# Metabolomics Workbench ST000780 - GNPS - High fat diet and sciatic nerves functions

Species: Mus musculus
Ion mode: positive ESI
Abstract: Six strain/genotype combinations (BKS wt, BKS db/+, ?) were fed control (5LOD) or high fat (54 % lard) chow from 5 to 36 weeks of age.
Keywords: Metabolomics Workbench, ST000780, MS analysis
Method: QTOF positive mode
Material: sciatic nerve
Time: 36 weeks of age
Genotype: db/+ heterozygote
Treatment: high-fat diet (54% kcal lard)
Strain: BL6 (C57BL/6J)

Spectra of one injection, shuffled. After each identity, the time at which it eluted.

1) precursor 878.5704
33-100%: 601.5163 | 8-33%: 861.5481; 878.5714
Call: Likely formula C45H81O13P ([M+NH4]+, ion C45H85NO13P+). Class: Glycerophospholipids. Confidence 0.95. Retention 324 s.
Annotated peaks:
- 878.5714 precursor
- 861.5481 C45H82O13P+ (NH3 lost)
- 601.5163 C39H69O4+

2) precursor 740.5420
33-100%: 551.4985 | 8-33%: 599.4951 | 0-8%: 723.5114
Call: PG 32:0, C38H75O10P, [M+NH4]+; phosphatidylglycerol (or its isomer BMP) by its class-specific fragments. Only the total of carbons and double bonds is known. Retention 347 s.

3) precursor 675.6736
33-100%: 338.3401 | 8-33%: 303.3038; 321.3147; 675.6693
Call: The ion is C44H87N2O2+. Class: Fatty Acyls. Confidence 0.98. Retention 276 s.
Annotated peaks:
- 675.6693 precursor
- 338.3401 C22H44NO+
- 321.3147 C22H41O+
- 303.3038 C22H39+

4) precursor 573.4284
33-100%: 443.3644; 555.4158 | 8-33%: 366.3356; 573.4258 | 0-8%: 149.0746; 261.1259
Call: Likely formula C31H60N2O5S ([M+H]+, ion C31H61N2O5S+). Class: Fatty Acyls. Confidence 0.95. Retention 303 s.
Annotated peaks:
- 573.4258 precursor
- 555.4158 C31H59N2O4S+ (H2O lost)
- 366.3356 C23H44NO2+
- 149.0746 C5H13N2OS+
Ranked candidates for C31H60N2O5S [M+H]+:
- CCCCCCCCCCCCCCCCCCCC(=O)SCCNC(=O)CCNC(=O)C(O)C(C)(C)CO (in silico), p=21%
- other, p=79%

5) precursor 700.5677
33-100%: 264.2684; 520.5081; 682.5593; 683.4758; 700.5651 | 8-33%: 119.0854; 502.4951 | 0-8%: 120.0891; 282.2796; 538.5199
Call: Lipid: HexCer 18:1;O2/16:0 (C40H77NO8, [M+H]+). Retention 374 s.
Annotated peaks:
- 700.5651 precursor
- 682.5593 C40H76NO7+ (H2O lost)
- 538.5199 C34H68NO3+ (C6H10O5 lost)
- 520.5081 C34H66NO2+ (C6H12O6 lost)
- 282.2796 C18H36NO+
- 264.2684 C18H34N+
- 119.0854 C9H11+

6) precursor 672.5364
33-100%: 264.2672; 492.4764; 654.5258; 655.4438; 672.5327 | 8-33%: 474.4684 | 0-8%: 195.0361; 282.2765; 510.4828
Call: Lipid: HexCer 18:1;O2/14:0 (C38H73NO8, [M+H]+). Double-bond positions are not determined. Retention 334 s.
Annotated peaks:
- 492.4764 C32H62NO2+ (C6H12O6 lost)
- 474.4684 C32H60NO+ (C6H14O7 lost)
- 264.2672 C18H34N+

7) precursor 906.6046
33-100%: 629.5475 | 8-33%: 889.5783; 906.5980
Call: [M+NH4]+ of PI 38:3, C47H85O13P (rule-based lipid annotation). Retention 368 s.
Annotated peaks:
- 906.5980 precursor
- 889.5783 C47H86O13P+ (NH3 lost)

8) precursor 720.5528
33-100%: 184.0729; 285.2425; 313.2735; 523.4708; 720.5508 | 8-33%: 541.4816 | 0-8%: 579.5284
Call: Fragments are those of a phosphatidylcholine. Mass fits PC 31:0, C39H78NO8P, as [M+H]+. Retention 392 s.
Annotated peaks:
- 720.5508 precursor
- 541.4816 C33H65O5+ (C6H14NO3P lost)
- 523.4708 C33H63O4+ (C6H16NO4P lost)
- 313.2735 C19H37O3+
- 285.2425 C17H33O3+
- 184.0729 C5H15NO4P+

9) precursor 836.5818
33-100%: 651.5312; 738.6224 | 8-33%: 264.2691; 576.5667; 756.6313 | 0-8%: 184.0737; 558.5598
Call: Lipid SHexCer 38:1;O2 (C44H85NO11S, [M+H]+); chains and positions are not fixed. Confidence 0.97. Retention 373 s.
Annotated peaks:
- 756.6313 C44H86NO8+ (SO3 lost)
- 738.6224 C44H84NO7+ (H2O4S lost)
- 651.5312 C43H71O4+ (CH15NO7S lost)
- 558.5598 C38H72NO+
- 264.2691 C18H34N+

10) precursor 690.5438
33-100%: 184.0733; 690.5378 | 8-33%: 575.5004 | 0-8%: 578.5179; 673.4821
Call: ether phosphatidylcholine; PC O-30:1; C38H76NO7P; [M+H]+. Retention 367 s.
Annotated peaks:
- 690.5378 precursor
- 578.5179 C36H68NO4+ (C2H9O3P lost)
- 575.5004 C37H67O4+ (CH10NO3P lost)
- 184.0733 C5H15NO4P+

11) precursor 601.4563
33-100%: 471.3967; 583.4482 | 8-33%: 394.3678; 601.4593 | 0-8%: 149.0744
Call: Likely formula C33H64N2O5S ([M+H]+, ion C33H65N2O5S+). Class: Fatty Acyls. Confidence 0.99. Retention 351 s.
Annotated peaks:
- 601.4593 precursor
- 583.4482 C33H63N2O4S+ (H2O lost)
- 394.3678 C25H48NO2+
- 149.0744 C5H13N2OS+
Ranked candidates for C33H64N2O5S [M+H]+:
- CCCCCCCCCCCCCCCCCCCCCC(=O)SCCNC(=O)CCNC(=O)C(O)C(C)(C)CO (in silico), p=19%
- other, p=81%

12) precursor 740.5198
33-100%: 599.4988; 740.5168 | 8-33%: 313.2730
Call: Lipid: PE 36:4 (C41H74NO8P, [M+H]+). Retention 389 s.
Annotated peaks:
- 740.5168 precursor
- 313.2730 C19H37O3+

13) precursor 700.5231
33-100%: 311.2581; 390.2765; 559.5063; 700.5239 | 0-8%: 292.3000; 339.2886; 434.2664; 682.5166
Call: Likely formula C39H74NO7P ([M+H]+, ion C39H75NO7P+). Class: Glycerophospholipids. Confidence 0.95. Retention 404 s.
Annotated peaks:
- 700.5239 precursor
- 682.5166 C39H73NO6P+ (H2O lost)
- 559.5063 C37H67O3+ (C2H8NO4P lost)
- 434.2664 C21H41NO6P+
- 390.2765 C20H41NO4P+
- 339.2886 C21H39O3+
- 311.2581 C19H35O3+
- 292.3000 C20H38N+

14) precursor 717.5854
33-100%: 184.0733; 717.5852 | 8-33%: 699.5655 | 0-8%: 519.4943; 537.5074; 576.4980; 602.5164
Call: SM 35:1;O2, C40H81N2O6P, [M+H]+; sphingomyelin by its class-specific fragments. Retention 357 s.
Annotated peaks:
- 717.5852 precursor
- 537.5074 C38H65O+ (C2H17N2O5P lost)
- 184.0733 C5H15NO4P+

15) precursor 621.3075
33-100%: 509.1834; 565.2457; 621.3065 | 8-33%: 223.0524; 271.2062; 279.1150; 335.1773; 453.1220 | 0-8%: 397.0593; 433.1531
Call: Likely formula C33H50O7P2 ([M+H]+, ion C33H51O7P2+). Class: Benzene and substituted derivatives. Confidence 0.95. Retention 287 s.
Annotated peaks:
- 621.3065 precursor
- 565.2457 C29H43O7P2+ (C4H8 lost)
- 509.1834 C25H35O7P2+ (C8H16 lost)
- 453.1220 C21H27O7P2+ (C12H24 lost)
- 433.1531 C19H31O7P2+ (C14H20 lost)
- 397.0593 C17H19O7P2+
- 279.1150 C15H20O3P+
- 271.2062 C19H27O+
- 223.0524 C11H12O3P+
Ranked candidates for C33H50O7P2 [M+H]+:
- CC(C)(C)c1ccc(OP2OCC3(CO2)COP(=O)(Oc2ccc(C(C)(C)C)cc2C(C)(C)C)OC3)c(C(C)(C)C)c1, p=30%
- CC(C)(C)c1ccc(OP2(=O)OCC3(CO2)COP(=O)(c2ccc(C(C)(C)C)cc2C(C)(C)C)OC3)c(C(C)(C)C)c1 (in silico), p=4%
- other, p=66%

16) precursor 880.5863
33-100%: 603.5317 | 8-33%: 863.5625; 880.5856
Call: Likely formula C45H83O13P ([M+NH4]+, ion C45H87NO13P+). Class: Glycerophospholipids. Confidence 1.00. Retention 352 s.
Annotated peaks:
- 880.5856 precursor
- 863.5625 C45H84O13P+ (NH3 lost)

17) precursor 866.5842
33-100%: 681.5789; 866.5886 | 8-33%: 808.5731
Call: phosphatidylserine; PS 42:5; C48H84NO10P; [M+H]+. Retention 382 s.

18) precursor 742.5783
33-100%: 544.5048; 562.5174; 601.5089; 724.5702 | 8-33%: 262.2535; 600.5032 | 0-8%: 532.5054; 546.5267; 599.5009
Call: Likely formula C42H79NO9 ([M+H]+, ion C42H80NO9+). Class: Sphingolipids. Confidence 0.99. Retention 372 s.
Annotated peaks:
- 724.5702 C42H78NO8+ (H2O lost)
- 601.5089 C35H69O7+ (C7H11NO2 lost)
- 599.5009 C39H67O4+ (C3H13NO5 lost)
- 562.5174 C36H68NO3+ (C6H12O6 lost)
- 546.5267 C36H68NO2+ (C6H12O7 lost)
- 262.2535 C18H32N+

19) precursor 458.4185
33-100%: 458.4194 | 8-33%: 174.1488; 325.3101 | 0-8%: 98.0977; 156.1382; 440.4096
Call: Likely formula C27H55NO4 ([M+H]+, ion C27H56NO4+). Class: Fatty Acyls. Confidence 0.94. Retention 316 s.
Annotated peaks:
- 458.4194 precursor
- 440.4096 C27H54NO3+ (H2O lost)
- 325.3101 C21H41O2+ (C6H15NO2 lost)
- 174.1488 C9H20NO2+
- 156.1382 C9H18NO+
- 98.0977 C6H12N+
Ranked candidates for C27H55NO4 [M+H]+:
- CCCCCCCCCCCCCCCCCC(=O)OC(C)CN(CC(C)O)CC(C)O (in silico), p=10%
- other, p=90%

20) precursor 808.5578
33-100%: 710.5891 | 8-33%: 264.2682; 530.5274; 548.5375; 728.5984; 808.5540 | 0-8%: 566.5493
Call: Likely formula C42H81NO11S ([M+H]+, ion C42H82NO11S+). Class: Sphingolipids. Confidence 0.97. Retention 335 s.
Annotated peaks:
- 808.5540 precursor
- 710.5891 C42H80NO7+ (H2O4S lost)
- 566.5493 C36H72NO3+
- 548.5375 C36H70NO2+
- 530.5274 C36H68NO+
- 264.2682 C18H34N+
Ranked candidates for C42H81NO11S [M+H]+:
- CCCCCCCCCCCCCC=CC(O)C(COC1OC(CO)C(OS(=O)(=O)O)C(O)C1O)NC(=O)CCCCCCCCCCCCCCCCC, p=23%
- CCCCCC=CC(O)C(COC1OC(CO)C(O)C(OSOOO)C1O)NC(=O)CCCCCCCCCCCCCCCCCCCCCCCCC, p=4%
- other, p=73%

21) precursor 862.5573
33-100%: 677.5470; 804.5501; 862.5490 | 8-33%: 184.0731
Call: phosphatidylserine; PS 42:7; C48H80NO10P; [M+H]+. Retention 345 s.
Annotated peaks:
- 804.5501 C46H79NO8P+ (C2H2O2 lost)

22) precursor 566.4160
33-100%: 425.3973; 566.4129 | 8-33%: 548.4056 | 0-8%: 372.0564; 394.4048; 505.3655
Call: LPE 24:0, C29H60NO7P, [M+H]+; lysophosphatidylethanolamine by its class-specific fragments. Retention 323 s.
Annotated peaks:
- 566.4129 precursor
- 548.4056 C29H59NO6P+ (H2O lost)
- 505.3655 C27H54O6P+ (C2H7NO lost)
- 425.3973 C27H53O3+ (C2H8NO4P lost)
- 394.4048 C26H52NO+ (C3H9O6P lost)

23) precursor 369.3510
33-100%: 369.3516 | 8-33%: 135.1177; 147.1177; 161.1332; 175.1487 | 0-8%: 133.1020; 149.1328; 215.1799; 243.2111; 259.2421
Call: The ion is C27H45+. Class: Steroids and steroid derivatives. Confidence 1.00. Retention 364 s.
Annotated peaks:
- 369.3516 precursor
- 259.2421 C19H31+ (C8H14 lost)
- 243.2111 C18H27+ (C9H18 lost)
- 215.1799 C16H23+ (C11H22 lost)
- 175.1487 C13H19+ (C14H26 lost)
- 161.1332 C12H17+
- 149.1328 C11H17+
- 147.1177 C11H15+
- 135.1177 C10H15+
- 133.1020 C10H13+

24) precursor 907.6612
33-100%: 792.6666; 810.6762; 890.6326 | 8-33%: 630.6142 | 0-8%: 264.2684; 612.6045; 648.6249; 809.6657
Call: Likely formula C48H91NO11S ([M+NH4]+, ion C48H95N2O11S+). Class: Sphingolipids. Confidence 0.98. Retention 406 s.
Annotated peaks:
- 810.6762 C47H90N2O8+•
- 264.2684 C18H34N+

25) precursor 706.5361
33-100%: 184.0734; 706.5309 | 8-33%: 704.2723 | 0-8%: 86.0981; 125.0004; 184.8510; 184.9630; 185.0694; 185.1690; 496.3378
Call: Level 3: PC 30:0 | C38H76NO8P | [M+H]+. Only the total of carbons and double bonds is known. Retention 369 s.
Annotated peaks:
- 706.5309 precursor
- 496.3378 C24H51NO7P+
- 184.0734 C5H15NO4P+
- 125.0004 C2H6O4P+

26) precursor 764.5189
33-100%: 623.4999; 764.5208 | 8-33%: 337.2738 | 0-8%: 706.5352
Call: phosphatidylethanolamine; PE 38:6; C43H74NO8P; [M+H]+. Retention 367 s.
Annotated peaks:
- 764.5208 precursor
- 337.2738 C21H37O3+

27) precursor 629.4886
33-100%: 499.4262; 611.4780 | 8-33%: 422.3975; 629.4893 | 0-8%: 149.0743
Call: Likely formula C35H68N2O5S ([M+H]+, ion C35H69N2O5S+). Confidence 0.98. Retention 397 s.
Annotated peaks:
- 629.4893 precursor
- 611.4780 C35H67N2O4S+ (H2O lost)
- 422.3975 C27H52NO2+
- 149.0743 C5H13N2OS+
Ranked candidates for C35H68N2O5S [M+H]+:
- CCCCCCCCCCCCCCCCCCCCCCCC(=O)SCCNC(=O)CCNC(=O)C(O)C(C)(C)CO (in silico), p=11%
- other, p=89%

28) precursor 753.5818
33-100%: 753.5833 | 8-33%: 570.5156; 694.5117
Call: Lipid SM 36:1;O2 (C41H83N2O6P, [M+Na]+); chains and positions are not fixed. Confidence 0.95. Retention 402 s.
Annotated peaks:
- 753.5833 precursor
- 694.5117 C38H74NNaO6P+ (C3H9N lost)

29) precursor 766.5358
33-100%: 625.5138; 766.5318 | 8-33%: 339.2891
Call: Level 3: PE 38:5 | C43H76NO8P | [M+H]+. Sum composition; the individual chains are not resolved. Retention 397 s.
Annotated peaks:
- 766.5318 precursor
- 339.2891 C21H39O3+

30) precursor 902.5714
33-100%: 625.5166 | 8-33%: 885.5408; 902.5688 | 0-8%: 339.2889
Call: Likely formula C47H81O13P ([M+NH4]+, ion C47H85NO13P+). Class: Glycerophospholipids. Confidence 1.00. Retention 319 s.
Annotated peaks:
- 902.5688 precursor
- 339.2889 C21H39O3+
